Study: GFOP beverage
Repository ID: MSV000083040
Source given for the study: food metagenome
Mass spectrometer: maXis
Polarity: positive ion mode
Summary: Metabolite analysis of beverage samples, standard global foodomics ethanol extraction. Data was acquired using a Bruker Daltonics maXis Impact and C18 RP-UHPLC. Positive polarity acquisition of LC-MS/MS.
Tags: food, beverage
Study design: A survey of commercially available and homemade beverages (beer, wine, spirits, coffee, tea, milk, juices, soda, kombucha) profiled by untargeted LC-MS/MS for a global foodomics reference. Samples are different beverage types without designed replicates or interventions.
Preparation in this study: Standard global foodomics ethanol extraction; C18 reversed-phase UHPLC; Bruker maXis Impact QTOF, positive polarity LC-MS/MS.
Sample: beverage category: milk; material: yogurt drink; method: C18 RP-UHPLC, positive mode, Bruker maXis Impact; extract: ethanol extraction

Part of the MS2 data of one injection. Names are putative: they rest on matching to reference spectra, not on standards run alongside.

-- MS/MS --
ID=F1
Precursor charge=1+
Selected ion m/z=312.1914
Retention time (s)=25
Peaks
MZ = 214.127 | rel_int = 12
MZ = 213.123 | rel_int = 100 | annotation = C10H17N2O3+ (loss of C5H9NO)
MZ = 197.128 | rel_int = 4 | annotation = C10H17N2O2+
MZ = 170.135 | rel_int = 2
MZ = 169.133 | rel_int = 10 | annotation = C9H17N2O+
MZ = 149.060 | rel_int = 19
MZ = 132.103 | rel_int = 12
MZ = 126.055 | rel_int = 2
MZ = 117.074 | rel_int = 3
MZ = 116.070 | rel_int = 32 | annotation = C5H10NO2+
MZ = 105.034 | rel_int = 7
MZ = 98.060 | rel_int = 7
MZ = 86.096 | rel_int = 10
MZ = 72.080 | rel_int = 5 | annotation = C4H10N+
MZ = 70.066 | rel_int = 25 | annotation = C4H8N+
Call: Level 3: C15H25N3O4 | [M+H]+ | Val-pro-pro or isomer | CC(C)C(N)C(=O)N1CCCC1C(=O)N1CCCC1C(=O)O

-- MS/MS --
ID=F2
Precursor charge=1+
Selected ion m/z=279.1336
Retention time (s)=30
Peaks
MZ = 137.079 | rel_int = 9
MZ = 136.075 | rel_int = 100 | annotation = C8H10NO+ tyrosine immonium
MZ = 119.049 | rel_int = 24 | annotation = C8H7O+
MZ = 116.070 | rel_int = 24 | annotation = C5H10NO2+ from *N1CCCC1C(=O)O
MZ = 107.049 | rel_int = 2
MZ = 91.054 | rel_int = 13 | annotation = C7H7+ benzyl/tropylium
MZ = 70.065 | rel_int = 4 | annotation = C4H8N+ pyrrolinium (proline/pyrrolidine immonium)
Call: tyrosyl-proline, C14H18N2O4, [M+H]+, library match (level 2). SMILES Oc1ccc(CC(N)C(=O)N2CCCC2C(=O)O)cc1 No standard was run, so an isomer is possible.

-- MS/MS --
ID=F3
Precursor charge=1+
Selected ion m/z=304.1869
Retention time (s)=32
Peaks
MZ = 203.139 | rel_int = 5 | annotation = C9H19N2O3+
MZ = 201.120 | rel_int = 2
MZ = 195.112 | rel_int = 2
MZ = 188.147 | rel_int = 8
MZ = 187.144 | rel_int = 100 | annotation = C9H19N2O2+
MZ = 173.128 | rel_int = 2
MZ = 169.132 | rel_int = 3
MZ = 144.110 | rel_int = 2
MZ = 143.118 | rel_int = 14 | annotation = C7H15N2O+
MZ = 142.122 | rel_int = 30 | annotation = C8H16NO+
MZ = 141.102 | rel_int = 2
MZ = 127.039 | rel_int = 6 | annotation = C6H7O3+
MZ = 126.129 | rel_int = 4
MZ = 124.112 | rel_int = 5 | annotation = C8H14N+
MZ = 101.070 | rel_int = 13 | annotation = C4H9N2O+
MZ = 86.097 | rel_int = 38 | annotation = C5H12N+
MZ = 84.046 | rel_int = 3
MZ = 74.060 | rel_int = 8 | annotation = C3H8NO+
Call: Likely formula C13H25N3O5 ([M+H]+, ion C13H26N3O5+).
Candidates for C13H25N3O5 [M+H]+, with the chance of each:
Thr-Leu-Ala, CC(C)CC(NC(=O)C(N)C(C)O)C(=O)NC(C)C(=O)O (29%)
Thr-Ile-Ala, CCC(C)C(NC(=O)C(N)C(C)O)C(=O)NC(C)C(=O)O (12%)
none of these (59%)

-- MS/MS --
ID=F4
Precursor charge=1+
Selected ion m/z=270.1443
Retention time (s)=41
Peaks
MZ = 224.142 | rel_int = 20
MZ = 192.102 | rel_int = 6 | annotation = C11H14NO2+ (loss of CH6N2O2)
MZ = 176.106 | rel_int = 4 | annotation = C11H14NO+ (loss of CH6N2O3)
MZ = 156.076 | rel_int = 37 | annotation = C6H10N3O2+
MZ = 149.012 | rel_int = 6
MZ = 144.080 | rel_int = 6 | annotation = C10H10N+
MZ = 143.001 | rel_int = 5
MZ = 128.985 | rel_int = 4
MZ = 127.038 | rel_int = 17 | annotation = C4H5N3O2+•
MZ = 111.075 | rel_int = 7
MZ = 110.072 | rel_int = 100 | annotation = C5H8N3+
MZ = 105.069 | rel_int = 4 | annotation = C8H9+
Call: Likely formula C12H19N3O4 ([M+H]+, ion C12H20N3O4+). Class: Carboxylic acids and derivatives.
Candidates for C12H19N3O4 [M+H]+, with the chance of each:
O=C(CCCCCO)NC(Cc1cnc[nH]1)C(=O)O (in silico) (16%)
none of these (84%)

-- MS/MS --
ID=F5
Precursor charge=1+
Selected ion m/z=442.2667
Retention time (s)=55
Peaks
MZ = 405.163 | rel_int = 7
MZ = 357.136 | rel_int = 4
MZ = 280.118 | rel_int = 5 | annotation = C14H18NO5+
MZ = 276.999 | rel_int = 7
MZ = 244.131 | rel_int = 9
MZ = 231.117 | rel_int = 12
MZ = 230.113 | rel_int = 100 | annotation = C9H16N3O4+
MZ = 213.162 | rel_int = 6 | annotation = C16H21+
MZ = 213.086 | rel_int = 21 | annotation = C9H13N2O4+
MZ = 213.001 | rel_int = 4
MZ = 185.163 | rel_int = 8
MZ = 149.013 | rel_int = 5
MZ = 147.077 | rel_int = 6
MZ = 133.059 | rel_int = 12
MZ = 86.095 | rel_int = 8 | annotation = C5H12N+
MZ = 70.064 | rel_int = 8 | annotation = C4H8N+
Call: Likely formula C20H35N5O6 ([M+H]+, ion C20H36N5O6+).
Candidates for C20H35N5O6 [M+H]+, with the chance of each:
CCC(C)C(N)C(=O)NC(C(=O)N1CCCC1C(=O)NC(CC(N)=O)C(=O)O)C(C)C (in silico) (10%)
CC(C)CC(N)C(=O)NC(C(=O)N1CCCC1C(=O)NC(CC(N)=O)C(=O)O)C(C)C (in silico) (7%)
none of these (83%)

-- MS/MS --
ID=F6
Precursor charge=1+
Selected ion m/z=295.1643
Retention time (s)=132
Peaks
MZ = 149.013 | rel_int = 4
MZ = 137.077 | rel_int = 7
MZ = 136.075 | rel_int = 100 | annotation = C8H10NO+
MZ = 133.014 | rel_int = 3
MZ = 119.049 | rel_int = 21 | annotation = C8H7O+
MZ = 91.053 | rel_int = 13
Call: [M+H]+ of C15H22N2O4: H-Tyr-Leu-OH, CC(C)CC(NC(=O)C(N)Cc1ccc(O)cc1)C(=O)O, or an isomer much like it. Class: Carboxylic acids and derivatives.
Candidates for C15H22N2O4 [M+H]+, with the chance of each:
H-Tyr-Leu-OH, CC(C)CC(NC(=O)C(N)Cc1ccc(O)cc1)C(=O)O (41%)
H-Tyr-Ile-OH, CCC(C)C(NC(=O)C(N)Cc1ccc(O)cc1)C(=O)O (9%)
none of these (50%)

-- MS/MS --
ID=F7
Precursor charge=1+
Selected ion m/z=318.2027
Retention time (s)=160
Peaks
MZ = 316.207 | rel_int = 3
MZ = 231.173 | rel_int = 3
MZ = 187.107 | rel_int = 3
MZ = 160.115 | rel_int = 10
MZ = 159.112 | rel_int = 100 | annotation = C7H15N2O2+
MZ = 150.064 | rel_int = 9
MZ = 149.058 | rel_int = 14 | annotation = C9H9O2+
MZ = 149.014 | rel_int = 3
MZ = 128.105 | rel_int = 5
MZ = 123.114 | rel_int = 6
MZ = 114.091 | rel_int = 9 | annotation = C6H12NO+
MZ = 105.033 | rel_int = 6 | annotation = C7H5O+
MZ = 102.091 | rel_int = 13 | annotation = C5H12NO+
MZ = 96.081 | rel_int = 3
MZ = 87.054 | rel_int = 4
MZ = 86.096 | rel_int = 4
MZ = 72.081 | rel_int = 18 | annotation = C4H10N+
MZ = 60.048 | rel_int = 4
Call: Likely formula C14H27N3O5 ([M+H]+, ion C14H28N3O5+).
Candidates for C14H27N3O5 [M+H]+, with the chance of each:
Ser-Val-Leu, CC(C)CC(NC(=O)C(NC(=O)C(N)CO)C(C)C)C(=O)O (13%)
Ser-Val-Ile, CCC(C)C(NC(=O)C(NC(=O)C(N)CO)C(C)C)C(=O)O (7%)
none of these (80%)

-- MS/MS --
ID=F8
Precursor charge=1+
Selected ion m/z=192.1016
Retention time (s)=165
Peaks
MZ = 192.102 | rel_int = 100 | annotation = C11H14NO2+ precursor
MZ = 151.095 | rel_int = 7
MZ = 150.091 | rel_int = 64 | annotation = C9H12NO+ (loss of C2H2O)
MZ = 150.066 | rel_int = 6
MZ = 149.083 | rel_int = 30 | annotation = C9H11NO+•
MZ = 135.051 | rel_int = 6
MZ = 134.059 | rel_int = 37 | annotation = C8H8NO+ (loss of C3H6O)
MZ = 131.004 | rel_int = 5
MZ = 108.081 | rel_int = 16 | annotation = C7H10N+ (loss of C4H4O2)
MZ = 107.073 | rel_int = 11 | annotation = C7H9N+•
MZ = 107.049 | rel_int = 5 | annotation = C7H7O+ (loss of C4H7NO)
MZ = 106.063 | rel_int = 5
Call: The ion is C11H14NO2+. Class: Pyridines and derivatives.

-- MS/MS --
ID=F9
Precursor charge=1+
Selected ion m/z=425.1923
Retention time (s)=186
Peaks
MZ = 407.182 | rel_int = 10 | annotation = C20H27N2O7+ (loss of H2O)
MZ = 390.177 | rel_int = 14
MZ = 389.171 | rel_int = 74 | annotation = C20H25N2O6+ (loss of 2 H2O)
MZ = 342.153 | rel_int = 19
MZ = 341.149 | rel_int = 57 | annotation = C19H21N2O4+ (loss of CH8O4)
MZ = 282.134 | rel_int = 7 | annotation = C14H20NO5+
MZ = 265.126 | rel_int = 18
MZ = 264.123 | rel_int = 100 | annotation = C14H18NO4+
MZ = 263.138 | rel_int = 14 | annotation = C14H19N2O3+
MZ = 247.117 | rel_int = 9
MZ = 246.114 | rel_int = 28 | annotation = C17H14N2+•
MZ = 228.100 | rel_int = 10 | annotation = C14H14NO2+
MZ = 198.092 | rel_int = 20 | annotation = C13H12NO+
MZ = 162.091 | rel_int = 10 | annotation = C10H12NO+
MZ = 144.080 | rel_int = 8 | annotation = C10H10N+
MZ = 132.081 | rel_int = 8 | annotation = C9H10N+
MZ = 120.080 | rel_int = 22 | annotation = C8H10N+
MZ = 116.071 | rel_int = 18 | annotation = C5H10NO2+
Call: Likely formula C20H28N2O8 ([M+H]+, ion C20H29N2O8+). Class: Carboxylic acids and derivatives.
Candidates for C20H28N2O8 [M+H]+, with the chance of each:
O=C(CNC(Cc1ccccc1)C(=O)N1CCCC1C(=O)O)C(O)C(O)C(O)CO (in silico) (19%)
O=C(O)C1CCCN1C(=O)C(Cc1ccccc1)NCC1(O)OC(CO)C(O)C1O (in silico) (4%)
none of these (77%)

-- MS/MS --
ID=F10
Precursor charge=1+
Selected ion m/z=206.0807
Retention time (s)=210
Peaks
MZ = 188.070 | rel_int = 9 | annotation = C11H10NO2+ (loss of H2O)
MZ = 170.060 | rel_int = 25 | annotation = C11H8NO+ (loss of 2 H2O)
MZ = 160.074 | rel_int = 11
MZ = 146.058 | rel_int = 25
MZ = 144.079 | rel_int = 12
MZ = 143.073 | rel_int = 24 | annotation = C10H9N+•
MZ = 142.064 | rel_int = 13 | annotation = C10H8N+ (loss of CH2O2 + H2O)
MZ = 132.080 | rel_int = 24 | annotation = C9H10N+ from *Cc1c[nH]c2ccccc12
MZ = 131.071 | rel_int = 22
MZ = 130.064 | rel_int = 100
MZ = 119.058 | rel_int = 4
MZ = 118.064 | rel_int = 58 | annotation = C8H8N+ from *c1c[nH]c2ccccc12
MZ = 117.057 | rel_int = 12 | annotation = C8H7N+•
MZ = 115.055 | rel_int = 18
MZ = 91.053 | rel_int = 7 | annotation = C7H7+
Call: [M+H]+, C11H11NO3, O=C(O)C(O)Cc1c[nH]c2ccccc12, Indolelactic acid [level 2]

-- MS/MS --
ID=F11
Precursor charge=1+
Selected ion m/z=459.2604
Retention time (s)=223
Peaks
MZ = 459.261 | rel_int = 3 | annotation = C24H35N4O5+ precursor
MZ = 363.176 | rel_int = 4
MZ = 361.193 | rel_int = 25
MZ = 360.191 | rel_int = 86 | annotation = C19H26N3O4+ (loss of C5H9NO)
MZ = 266.123 | rel_int = 7
MZ = 264.143 | rel_int = 13
MZ = 263.139 | rel_int = 100 | annotation = C14H19N2O3+
MZ = 235.117 | rel_int = 3
MZ = 213.122 | rel_int = 3
MZ = 197.128 | rel_int = 15 | annotation = C10H17N2O2+
MZ = 195.112 | rel_int = 6 | annotation = C10H15N2O2+
MZ = 169.134 | rel_int = 29 | annotation = C9H17N2O+
MZ = 167.117 | rel_int = 4 | annotation = C9H15N2O+
MZ = 150.059 | rel_int = 3
MZ = 126.054 | rel_int = 12 | annotation = C6H8NO2+
MZ = 110.071 | rel_int = 4
MZ = 98.060 | rel_int = 6 | annotation = C5H8NO+
MZ = 70.066 | rel_int = 12 | annotation = C4H8N+
Call: Likely formula C24H34N4O5 ([M+H]+, ion C24H35N4O5+).
Candidates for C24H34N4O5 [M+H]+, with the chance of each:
CC(C)C(N)C(=O)N1CCCC1C(=O)N1CCCC1C(=O)NC(Cc1ccccc1)C(=O)O (in silico) (22%)
none of these (78%)

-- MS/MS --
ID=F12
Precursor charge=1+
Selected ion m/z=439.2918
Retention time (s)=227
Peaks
MZ = 439.292 | rel_int = 3 | annotation = C22H39N4O5+ precursor
MZ = 327.210 | rel_int = 16
MZ = 326.207 | rel_int = 79 | annotation = C16H28N3O4+
MZ = 230.157 | rel_int = 12
MZ = 229.154 | rel_int = 100 | annotation = C11H21N2O3+
MZ = 211.144 | rel_int = 14 | annotation = C11H19N2O2+
MZ = 195.113 | rel_int = 4
MZ = 183.149 | rel_int = 20 | annotation = C10H19N2O+
MZ = 167.118 | rel_int = 2
MZ = 126.054 | rel_int = 9 | annotation = C6H8NO2+
MZ = 98.060 | rel_int = 7 | annotation = C5H8NO+
MZ = 86.097 | rel_int = 8 | annotation = C5H12N+
MZ = 70.066 | rel_int = 12 | annotation = C4H8N+
Call: Likely formula C22H38N4O5 ([M+H]+, ion C22H39N4O5+).
Candidates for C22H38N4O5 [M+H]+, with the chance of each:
CC(C)CC(N)C(=O)N1CCCC1C(=O)N1CCCC1C(=O)NC(CC(C)C)C(=O)O (13%)
CCC(C)C(N)C(=O)N1CCCC1C(=O)N1CCCC1C(=O)NC(CC(C)C)C(=O)O (in silico) (6%)
CCC(C)C(N)C(=O)N1CCCC1C(=O)N1CCCC1C(=O)NC(C(=O)O)C(C)CC (in silico) (5%)
CCC(C)C(NC(=O)C1CCCN1C(=O)C1CCCN1C(=O)C(N)CC(C)C)C(=O)O (in silico) (4%)
none of these (72%)

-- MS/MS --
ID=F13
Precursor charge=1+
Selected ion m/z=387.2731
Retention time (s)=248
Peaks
MZ = 244.098 | rel_int = 6
MZ = 206.135 | rel_int = 13
MZ = 205.131 | rel_int = 100 | annotation = C10H18N2NaO+
MZ = 196.133 | rel_int = 3
MZ = 178.120 | rel_int = 23 | annotation = C9H17NNaO+
Call: The ion is C20H36N4NaO2+.

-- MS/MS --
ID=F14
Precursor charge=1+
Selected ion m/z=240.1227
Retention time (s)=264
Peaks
MZ = 212.129 | rel_int = 40
MZ = 205.038 | rel_int = 10
MZ = 194.118 | rel_int = 86 | annotation = C11H16NO2+ (loss of CH2O2)
MZ = 184.133 | rel_int = 21 | annotation = C10H18NO2+ (loss of C2O2)
MZ = 176.106 | rel_int = 13 | annotation = C11H14NO+ (loss of CH2O2 + H2O)
MZ = 166.124 | rel_int = 72
MZ = 164.106 | rel_int = 10 | annotation = C10H14NO+ (loss of C2H4O3)
MZ = 152.071 | rel_int = 24 | annotation = C8H10NO2+ (loss of C4H8O2)
MZ = 139.057 | rel_int = 9
MZ = 138.128 | rel_int = 45
MZ = 138.055 | rel_int = 85 | annotation = C7H8NO2+
MZ = 126.055 | rel_int = 56 | annotation = C6H8NO2+
MZ = 124.074 | rel_int = 30
MZ = 110.060 | rel_int = 100 | annotation = C6H8NO+
MZ = 98.060 | rel_int = 21 | annotation = C5H8NO+
MZ = 97.051 | rel_int = 32
MZ = 96.081 | rel_int = 17 | annotation = C6H10N+
MZ = 96.044 | rel_int = 18 | annotation = C5H6NO+
Call: The ion is C12H18NO4+.

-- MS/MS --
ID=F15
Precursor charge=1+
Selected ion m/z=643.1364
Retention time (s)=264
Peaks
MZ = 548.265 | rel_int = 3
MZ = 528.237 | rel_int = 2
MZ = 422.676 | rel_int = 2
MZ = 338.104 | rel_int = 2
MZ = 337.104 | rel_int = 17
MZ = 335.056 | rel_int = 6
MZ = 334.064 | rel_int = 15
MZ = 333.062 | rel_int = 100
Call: The ion is C24H28N8NaO8S2+.

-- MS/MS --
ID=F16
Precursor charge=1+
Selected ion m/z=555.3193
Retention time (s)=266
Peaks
MZ = 296.173 | rel_int = 4
MZ = 295.163 | rel_int = 28 | annotation = C15H23N2O4+
MZ = 262.161 | rel_int = 14
MZ = 261.160 | rel_int = 59 | annotation = C15H21N2O2+
MZ = 245.116 | rel_int = 8
MZ = 234.171 | rel_int = 12
MZ = 233.165 | rel_int = 100 | annotation = C14H21N2O+
MZ = 233.121 | rel_int = 3
MZ = 227.177 | rel_int = 4
MZ = 199.181 | rel_int = 12
MZ = 182.079 | rel_int = 16 | annotation = C7H10N4O2+•
MZ = 121.084 | rel_int = 10
MZ = 120.080 | rel_int = 57 | annotation = C8H10N+
MZ = 87.098 | rel_int = 4
MZ = 86.097 | rel_int = 23 | annotation = C5H12N+
Call: The ion is C30H43N4O6+.

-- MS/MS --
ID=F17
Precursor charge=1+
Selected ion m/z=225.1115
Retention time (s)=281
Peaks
MZ = 197.012 | rel_int = 9
MZ = 167.027 | rel_int = 7
MZ = 163.109 | rel_int = 7
MZ = 161.096 | rel_int = 8 | annotation = C11H13O+ (loss of CH2O2 + H2O)
MZ = 149.015 | rel_int = 8
MZ = 134.106 | rel_int = 6
MZ = 133.101 | rel_int = 47 | annotation = C10H13+ (loss of C2H4O4)
MZ = 121.098 | rel_int = 5
MZ = 119.085 | rel_int = 100 | annotation = C9H11+
MZ = 117.069 | rel_int = 9 | annotation = C9H9+
MZ = 112.990 | rel_int = 8
MZ = 109.100 | rel_int = 9 | annotation = C8H13+
MZ = 107.085 | rel_int = 32 | annotation = C8H11+
MZ = 105.069 | rel_int = 15 | annotation = C8H9+
MZ = 105.042 | rel_int = 6
MZ = 91.055 | rel_int = 9 | annotation = C7H7+
Call: Likely formula C12H16O4 ([M+H]+, ion C12H17O4+).
Candidates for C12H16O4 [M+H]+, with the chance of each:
adamantane-1,3-dicarboxylic acid, O=C(O)C12CC3CC(C1)CC(C(=O)O)(C3)C2 (7%)
CC1OC(=O)C23CC(C)(O)OC2C=CCC13 (6%)
Vibralactone B, CC(C)=CCC12C(=O)OC1CC1(CO)OC12 (4%)
none of these (83%)

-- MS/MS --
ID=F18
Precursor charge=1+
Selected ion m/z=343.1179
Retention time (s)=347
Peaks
MZ = 343.116 | rel_int = 77 | annotation = C19H19O6+ precursor
MZ = 329.097 | rel_int = 6
MZ = 328.093 | rel_int = 21 | annotation = C18H16O6+•
MZ = 327.086 | rel_int = 15 | annotation = C18H15O6+ (loss of CH4)
MZ = 314.072 | rel_int = 18
MZ = 313.070 | rel_int = 100 | annotation = C17H13O6+ (loss of C2H6)
MZ = 311.092 | rel_int = 11 | annotation = C18H15O5+ (loss of CH4O)
MZ = 311.063 | rel_int = 5
MZ = 310.082 | rel_int = 12 | annotation = C18H14O5+•
MZ = 309.076 | rel_int = 22 | annotation = C18H13O5+ (loss of CH6O)
MZ = 299.089 | rel_int = 25 | annotation = C17H15O5+ (loss of C2H4O)
MZ = 297.077 | rel_int = 8
MZ = 285.076 | rel_int = 19 | annotation = C16H13O5+ (loss of C3H6O)
MZ = 283.093 | rel_int = 10
MZ = 282.088 | rel_int = 36 | annotation = C17H14O4+•
MZ = 281.078 | rel_int = 9
MZ = 163.074 | rel_int = 13
MZ = 105.033 | rel_int = 14
Call: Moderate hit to Scutellarein tetramethyl ether, c1(OC)c(OC)c(OC)cc2oc(-c3ccc(OC)cc3)cc(=O)c12; C19H18O6 as [M+H]+. The formula is firmer than the structure. The spectrum does not separate it from zapotin (COc1cccc(OC)c1-c1cc(=O)c2c(OC)c(OC)ccc2o1).

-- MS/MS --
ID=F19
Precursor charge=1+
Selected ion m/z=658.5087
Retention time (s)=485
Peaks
MZ = 658.510 | rel_int = 21 | annotation = C33H72NO11+ precursor
MZ = 460.285 | rel_int = 9
MZ = 459.278 | rel_int = 50 | annotation = C20H43O11+
MZ = 415.251 | rel_int = 7 | annotation = C18H39O10+
MZ = 371.226 | rel_int = 13 | annotation = C16H35O9+
MZ = 365.100 | rel_int = 7
MZ = 327.210 | rel_int = 6
MZ = 221.137 | rel_int = 19 | annotation = C10H21O5+
MZ = 177.112 | rel_int = 53 | annotation = C8H17O4+
MZ = 134.089 | rel_int = 8
MZ = 133.086 | rel_int = 100 | annotation = C6H13O3+
MZ = 133.040 | rel_int = 6
MZ = 89.059 | rel_int = 30 | annotation = C4H9O2+
Call: Likely formula C33H68O11 ([M+NH4]+, ion C33H72NO11+).
Candidates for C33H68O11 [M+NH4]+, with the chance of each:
CCCCCCCCCCCC(C)OCCOCCOCCOCCOCCOCCOCCOCCOCCOCCO (13%)
C13-Alcohol-10-ethoxylate, CCCCCCCCCCCCCOCCOCCOCCOCCOCCOCCOCCOCCOCCOCCO (11%)
none of these (76%)

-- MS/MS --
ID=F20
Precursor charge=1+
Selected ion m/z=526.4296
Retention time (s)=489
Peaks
MZ = 328.205 | rel_int = 6
MZ = 327.200 | rel_int = 47 | annotation = C14H31O8+
MZ = 283.175 | rel_int = 7 | annotation = C12H27O7+
MZ = 239.145 | rel_int = 6
MZ = 221.135 | rel_int = 4
MZ = 177.112 | rel_int = 23
MZ = 134.090 | rel_int = 12
MZ = 133.085 | rel_int = 100
MZ = 89.060 | rel_int = 42
Call: Likely formula C27H56O8 ([M+NH4]+, ion C27H60NO8+).
Candidates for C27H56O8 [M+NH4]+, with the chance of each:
CCCCCCCCCCCCCOCCOCCOCCOCCOCCOCCOCCO (19%)
CCCCCCCCCCCC(C)OCCOCCOCCOCCOCCOCCOCCO (in silico) (10%)
none of these (71%)

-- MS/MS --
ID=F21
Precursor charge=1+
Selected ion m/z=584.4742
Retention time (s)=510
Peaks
MZ = 558.016 | rel_int = 29
MZ = 372.231 | rel_int = 12
MZ = 371.229 | rel_int = 67 | annotation = C16H35O9+
MZ = 305.260 | rel_int = 17
MZ = 304.263 | rel_int = 100 | annotation = C20H34NO+
MZ = 177.110 | rel_int = 45
MZ = 133.085 | rel_int = 85 | annotation = C6H13O3+
MZ = 89.060 | rel_int = 43 | annotation = C4H9O2+
Call: The ion is C30H66NO9+. Class: Organooxygen compounds.

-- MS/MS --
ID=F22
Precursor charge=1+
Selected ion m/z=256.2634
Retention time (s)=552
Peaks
MZ = 256.262 | rel_int = 100 | annotation = C16H34NO+ precursor
MZ = 239.261 | rel_int = 4
MZ = 238.252 | rel_int = 15 | annotation = C16H32N+ (loss of H2O)
MZ = 98.094 | rel_int = 5
MZ = 97.100 | rel_int = 4 | annotation = C7H13+
MZ = 95.086 | rel_int = 4 | annotation = C7H11+
MZ = 84.081 | rel_int = 21 | annotation = C5H10N+
MZ = 83.086 | rel_int = 7 | annotation = C6H11+
MZ = 70.065 | rel_int = 7 | annotation = C4H8N+
MZ = 69.071 | rel_int = 7
Call: The ion is C16H34NO+.

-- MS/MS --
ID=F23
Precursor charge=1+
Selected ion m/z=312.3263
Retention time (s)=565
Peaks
MZ = 312.326 | rel_int = 100 | annotation = C20H42NO+ precursor
MZ = 310.310 | rel_int = 1
MZ = 242.286 | rel_int = 1
MZ = 149.059 | rel_int = 1
MZ = 105.034 | rel_int = 1
MZ = 89.077 | rel_int = 1
MZ = 88.075 | rel_int = 13 | annotation = C4H10NO+
MZ = 71.050 | rel_int = 1
Call: Likely formula C20H41NO ([M+H]+, ion C20H42NO+).
Candidates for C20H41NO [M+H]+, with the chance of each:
N-hexadecylbutanamide, CCCCCCCCCCCCCCCCNC(=O)CCC (21%)
N-hexadecyl-2-methylpropanamide, CCCCCCCCCCCCCCCCNC(=O)C(C)C (3%)
none of these (76%)

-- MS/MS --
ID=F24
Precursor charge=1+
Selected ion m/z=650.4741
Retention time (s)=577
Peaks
MZ = 650.478 | rel_int = 6 | annotation = C34H69NO8P+ precursor
MZ = 365.107 | rel_int = 3
MZ = 338.109 | rel_int = 11
MZ = 337.105 | rel_int = 50
MZ = 185.076 | rel_int = 5
MZ = 184.073 | rel_int = 100 | annotation = C5H15NO4P+
MZ = 125.000 | rel_int = 2
Call: [M+H]+ of PC 26:0, C34H68NO8P (rule-based lipid annotation). Only the total of carbons and double bonds is known.

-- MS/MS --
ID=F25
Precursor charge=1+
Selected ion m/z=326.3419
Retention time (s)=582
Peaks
MZ = 326.342 | rel_int = 100 | annotation = C21H44NO+ precursor
MZ = 285.295 | rel_int = 9
MZ = 284.294 | rel_int = 26 | annotation = C18H38NO+ (loss of C3H6)
MZ = 88.075 | rel_int = 5 | annotation = C4H10NO+
Call: The ion is C21H44NO+.
Candidates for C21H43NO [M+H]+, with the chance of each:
N-propan-2-yloctadecanamide, CCCCCCCCCCCCCCCCCC(=O)NC(C)C (22%)
16-methyl-N-propan-2-ylheptadecanamide, CC(C)CCCCCCCCCCCCCCC(=O)NC(C)C (12%)
N-propyloctadecanamide, CCCCCCCCCCCCCCCCCC(=O)NCCC (4%)
16-methyl-N-propylheptadecanamide, CCCNC(=O)CCCCCCCCCCCCCCC(C)C (3%)
none of these (59%)

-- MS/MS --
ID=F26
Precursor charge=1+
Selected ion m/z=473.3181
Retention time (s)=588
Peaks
MZ = 473.318 | rel_int = 4 | annotation = C29H46O3P+ precursor
MZ = 418.258 | rel_int = 6
MZ = 417.256 | rel_int = 22 | annotation = C25H38O3P+ (loss of C4H8)
MZ = 363.198 | rel_int = 3
MZ = 362.196 | rel_int = 24
MZ = 361.193 | rel_int = 100 | annotation = C21H30O3P+
MZ = 306.133 | rel_int = 12
MZ = 305.130 | rel_int = 53 | annotation = C17H22O3P+
MZ = 250.071 | rel_int = 3
MZ = 249.067 | rel_int = 18 | annotation = C13H14O3P+
Call: Likely formula C29H45O3P ([M+H]+, ion C29H46O3P+).
Candidates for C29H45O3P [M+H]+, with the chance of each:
CC(C)(C)c1ccc(OP(C)(=O)Oc2ccc(C(C)(C)C)cc2C(C)(C)C)c(C(C)(C)C)c1 (25%)
bis(2,4-ditert-butylphenyl) methyl phosphite, COP(Oc1ccc(C(C)(C)C)cc1C(C)(C)C)Oc1ccc(C(C)(C)C)cc1C(C)(C)C (14%)
Cc1cc(C(C)(C)C)c(OP(O)Oc2ccc(C(C)(C)C)cc2C(C)(C)C)c(C(C)(C)C)c1 (11%)
none of these (50%)

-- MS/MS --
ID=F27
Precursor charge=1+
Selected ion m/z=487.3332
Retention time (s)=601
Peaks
MZ = 433.276 | rel_int = 4
MZ = 432.270 | rel_int = 12
MZ = 431.270 | rel_int = 35 | annotation = C26H40O3P+ (loss of C4H8)
MZ = 376.211 | rel_int = 30
MZ = 375.208 | rel_int = 100 | annotation = C22H32O3P+
MZ = 320.148 | rel_int = 14
MZ = 319.147 | rel_int = 53 | annotation = C18H24O3P+
MZ = 279.001 | rel_int = 5
MZ = 263.080 | rel_int = 13
MZ = 147.118 | rel_int = 4
Call: Likely formula C30H47O3P ([M+H]+, ion C30H48O3P+). Class: Benzene and substituted derivatives.
Candidates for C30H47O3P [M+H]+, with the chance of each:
CCP(=O)(Oc1ccc(C(C)(C)C)cc1C(C)(C)C)Oc1ccc(C(C)(C)C)cc1C(C)(C)C (in silico) (8%)
bis(2,4-ditert-butyl-6-methylphenyl) hydrogen phosphite, Cc1cc(C(C)(C)C)cc(C(C)(C)C)c1OP(O)Oc1c(C)cc(C(C)(C)C)cc1C(C)(C)C (6%)
bis(2,4-ditert-butylphenyl) ethyl phosphite, CCOP(Oc1ccc(C(C)(C)C)cc1C(C)(C)C)Oc1ccc(C(C)(C)C)cc1C(C)(C)C (4%)
bis(2,6-ditert-butyl-4-methylphenyl) hydrogen phosphite, Cc1cc(C(C)(C)C)c(OP(O)Oc2c(C(C)(C)C)cc(C)cc2C(C)(C)C)c(C(C)(C)C)c1 (4%)
none of these (78%)

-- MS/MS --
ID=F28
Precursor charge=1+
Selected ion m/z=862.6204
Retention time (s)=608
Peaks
MZ = 845.621 | rel_int = 6
MZ = 844.614 | rel_int = 13 | annotation = C46H86NO12+ (loss of H2O)
MZ = 522.518 | rel_int = 5
MZ = 521.512 | rel_int = 26
MZ = 520.508 | rel_int = 63 | annotation = C34H66NO2+
MZ = 520.428 | rel_int = 3
MZ = 504.513 | rel_int = 3 | annotation = C34H66NO+
MZ = 503.501 | rel_int = 4
MZ = 502.498 | rel_int = 18 | annotation = C34H64NO+
MZ = 490.498 | rel_int = 5 | annotation = C33H64NO+
MZ = 366.107 | rel_int = 4
MZ = 365.106 | rel_int = 15
MZ = 282.279 | rel_int = 20 | annotation = C18H36NO+
MZ = 265.271 | rel_int = 19
MZ = 264.268 | rel_int = 100 | annotation = C18H34N+
MZ = 256.265 | rel_int = 3
MZ = 252.267 | rel_int = 13 | annotation = C17H34N+
MZ = 236.235 | rel_int = 5
Call: Lipid Hex2Cer 18:1;O2/16:0 (C46H87NO13, [M+H]+), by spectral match.

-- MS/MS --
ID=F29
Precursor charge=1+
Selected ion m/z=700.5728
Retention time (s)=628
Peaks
MZ = 683.562 | rel_int = 5
MZ = 682.558 | rel_int = 6 | annotation = C40H76NO7+ (loss of H2O)
MZ = 521.510 | rel_int = 9
MZ = 520.509 | rel_int = 18 | annotation = C34H66NO2+
MZ = 504.514 | rel_int = 4
MZ = 503.500 | rel_int = 3
MZ = 502.497 | rel_int = 8 | annotation = C34H64NO+
MZ = 490.503 | rel_int = 3
MZ = 366.108 | rel_int = 4
MZ = 365.104 | rel_int = 28
MZ = 283.284 | rel_int = 3
MZ = 282.280 | rel_int = 12
MZ = 265.272 | rel_int = 21
MZ = 264.268 | rel_int = 100 | annotation = C18H34N+
MZ = 252.269 | rel_int = 11 | annotation = C17H34N+
MZ = 236.237 | rel_int = 3
MZ = 203.053 | rel_int = 5
MZ = 184.073 | rel_int = 8
Call: HexCer 18:1;O2/16:0, C40H77NO8, [M+H]+; hexosylceramide by its class-specific fragments. Double-bond positions are not determined.
